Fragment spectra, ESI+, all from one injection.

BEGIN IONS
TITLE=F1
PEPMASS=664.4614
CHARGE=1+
121.0622 4
133.0835 4
277.2168 11 C18H29O2+
278.2216 3
303.2344 2
309.1922 3 C14H29O7+
321.2445 7 C20H33O3+
353.2152 3
535.3115 6 C26H47O11+
603.4127 2
647.4343 58 C34H63O11+ (loss of NH3)
648.4382 24
649.4395 6
664.4638 100 C34H66NO11+ (precursor)
END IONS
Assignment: Composition C34H66NO11+; not identified further. Likely class: Benzene and substituted derivatives. It comes off at 1443 s.

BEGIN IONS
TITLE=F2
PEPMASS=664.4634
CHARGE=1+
121.0612 3
133.0854 4 C6H13O3+
277.2160 10 C18H29O2+
278.2131 3 C17H28NO2+
309.1913 3 C14H29O7+
321.2408 8 C20H33O3+
353.2175 3 C16H33O8+
535.3102 6 C26H47O11+
536.3130 3
603.4064 2 C32H59O10+ (loss of C2H7NO)
647.4321 57 C34H63O11+ (loss of NH3)
648.4354 21
649.4375 5
664.4623 100 C34H66NO11+ (precursor)
END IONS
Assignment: Composition C34H66NO11+; not identified further. It comes off at 1464 s.

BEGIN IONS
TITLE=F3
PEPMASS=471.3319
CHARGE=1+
95.0836 10
109.1026 15 C8H13+
291.2325 14 C19H31O2+
299.2557 100 C18H35O3+
300.2643 32
315.1770 18 C16H27O6+
328.1920 11
358.2386 12
359.2168 11
451.2933 10
453.2099 11
453.3410 12
469.3262 23
471.3290 22
END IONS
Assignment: Composition C26H47O7+; not identified further. Another ion of the same compound would help confirm this. It comes off at 1468 s.

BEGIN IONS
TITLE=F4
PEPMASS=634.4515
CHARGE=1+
121.0616 3
133.0853 3
291.2309 13 C19H31O2+
292.2325 3
309.1928 3 C14H29O7+
335.2566 7 C21H35O3+
491.2857 14 C24H43O10+
492.2874 4
529.3741 2
617.4238 73 C33H61O10+ (loss of NH3)
618.4276 28
619.4296 6
632.4494 2
634.4506 100 C33H64NO10+ (precursor)
END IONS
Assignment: Composition C33H64NO10+; not identified further. It comes off at 1503 s.

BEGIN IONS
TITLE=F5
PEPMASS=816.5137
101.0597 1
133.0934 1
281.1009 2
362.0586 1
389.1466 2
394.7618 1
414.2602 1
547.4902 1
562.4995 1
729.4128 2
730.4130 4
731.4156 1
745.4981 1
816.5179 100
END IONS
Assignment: Not annotated. It comes off at 1512 s.

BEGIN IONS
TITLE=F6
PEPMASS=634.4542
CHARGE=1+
121.0622 16
131.0702 5 C6H11O3+
133.0838 30
147.0812 4 C10H11O+
177.1165 7
291.2320 21 C19H31O2+
292.2354 4
335.2575 14 C21H35O3+
491.2856 17 C24H43O10+
492.2872 5
617.4246 84 C33H61O10+ (loss of NH3)
618.4291 38
619.4314 8
634.4513 100 C33H64NO10+ (precursor)
END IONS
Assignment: Composition C33H64NO10+; not identified further. It comes off at 1533 s.

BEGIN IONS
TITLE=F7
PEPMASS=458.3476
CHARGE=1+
91.0476 3
103.0495 3
105.0667 3
121.0616 18
133.0851 17
165.0936 3
271.1516 4
291.2322 23
292.2328 4
315.1810 100 C16H27O6+
316.1845 19
335.2590 4
441.3199 31 C25H45O6+ (loss of NH3)
442.3249 8
END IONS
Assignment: C25H48NO6+; most likely C25H44O6 as [M+NH4]+. No structure assigned. It comes off at 1556 s.
Structure candidates for C25H44O6 [M+NH4]+, most likely first: CCCCCCC(C)(C)c1ccc(OCCOCCOCCOCCOCCO)cc1 (0.26); CCCCCCCCCc1ccc(OCCOCCOCCOCCOCCO)cc1 (0.11); CCCCCC(C)(CC)c1ccc(OCCOCCOCCOCCOCCO)cc1 (0.04); not listed (0.59)

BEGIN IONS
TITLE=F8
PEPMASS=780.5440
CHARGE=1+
91.0499 1
121.0603 4
133.0845 1 C6H13O3+
261.2196 3 C18H29O+
303.2392 1
305.2422 7
307.2518 1
353.2046 1
441.2735 1 C20H41O10+
623.3591 1 C30H55O13+
763.5187 19 C40H75O13+ (loss of NH3)
764.5197 11 C39H74NO13+ (loss of CH4)
765.5226 4
780.5442 100 C40H78NO13+ (precursor)
END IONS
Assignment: Composition C40H78NO13+; not identified further. It comes off at 1567 s.

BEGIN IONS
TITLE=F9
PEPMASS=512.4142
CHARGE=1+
133.0846 11 C6H13O3+
283.1783 10 C12H27O7+
291.2370 16
301.2737 22
305.2430 11
327.2009 55 C14H31O8+
328.1964 9 C13H30NO8+
355.2120 7
359.2044 24
373.2170 7
407.3291 9
495.3887 100 C26H55O8+ (loss of NH3)
496.3878 23 C25H54NO8+ (loss of CH4)
499.3592 21
END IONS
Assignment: Composition C26H58NO8+; not identified further. It comes off at 1634 s.

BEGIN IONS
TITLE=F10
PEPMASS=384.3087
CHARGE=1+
91.0468 14
93.0655 7
103.0495 20
104.0601 4
105.0693 10 C8H9+
107.0531 5
117.0702 5 C9H9+
119.0648 3
121.0620 57
122.0657 5
165.0926 17 C10H13O2+
291.2304 100 C19H31O2+ (loss of C3H11NO2)
292.2325 21
293.2333 2
END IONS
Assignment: C22H42NO4+; most likely C22H38O4 as [M+NH4]+. No structure assigned. It comes off at 1643 s.
Structure candidates for C22H38O4 [M+NH4]+, most likely first: 1-[2-[2-(2-methoxyethoxy)ethoxy]ethoxy]-4-nonylbenzene, CCCCCCCCCc1ccc(OCCOCCOCCOC)cc1 (0.46); not listed (0.54)

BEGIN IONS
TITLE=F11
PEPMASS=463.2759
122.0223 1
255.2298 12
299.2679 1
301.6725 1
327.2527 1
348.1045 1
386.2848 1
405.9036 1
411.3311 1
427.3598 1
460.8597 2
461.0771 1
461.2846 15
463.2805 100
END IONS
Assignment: Unknown. It comes off at 1725 s.

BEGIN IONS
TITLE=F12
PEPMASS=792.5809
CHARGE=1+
261.2202 3 C18H29O+
291.2294 9 C19H31O2+
399.2384 5 C21H35O7+
525.3774 15 C30H53O7+
526.3773 9 C29H52NO7+
583.4167 9
584.4218 6
603.5303 7
604.5336 7 C38H70NO4+
605.5363 6
775.5585 9 C42H80O10P+ (loss of NH3)
776.5527 7 C41H79NO10P+ (loss of CH4)
777.5486 3
792.5801 100 C42H83NO10P+ (precursor)
END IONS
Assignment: Formula only (level 4): ion C42H83NO10P+; adduct uncertain. It comes off at 1819 s.

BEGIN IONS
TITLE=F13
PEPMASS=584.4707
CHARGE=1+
133.0850 11 C6H13O3+
283.1708 6
285.2775 22 C18H37O2+
327.2020 6 C14H31O8+
329.3024 19
330.3086 6
371.2272 39 C16H35O9+
372.2337 6
479.3889 7
523.4181 6 C28H59O8+ (loss of C2H7NO)
567.4432 100 C30H63O9+ (loss of NH3)
568.4467 35
569.4484 11
584.4724 46 C30H66NO9+ (precursor)
END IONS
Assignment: Composition C30H66NO9+; not identified further. It comes off at 1825 s.

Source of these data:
Organisms in the study include: Salinispora, Pseudomonas stutzeri, Pseudomonas plecoglossicida, Bacillus velezensis
Instrument: micrOTOF-Q II
Preparation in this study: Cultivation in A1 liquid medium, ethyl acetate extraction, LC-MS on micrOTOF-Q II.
Material: culture extract
Medium: A1 liquid medium
Extract: ethyl acetate
Project: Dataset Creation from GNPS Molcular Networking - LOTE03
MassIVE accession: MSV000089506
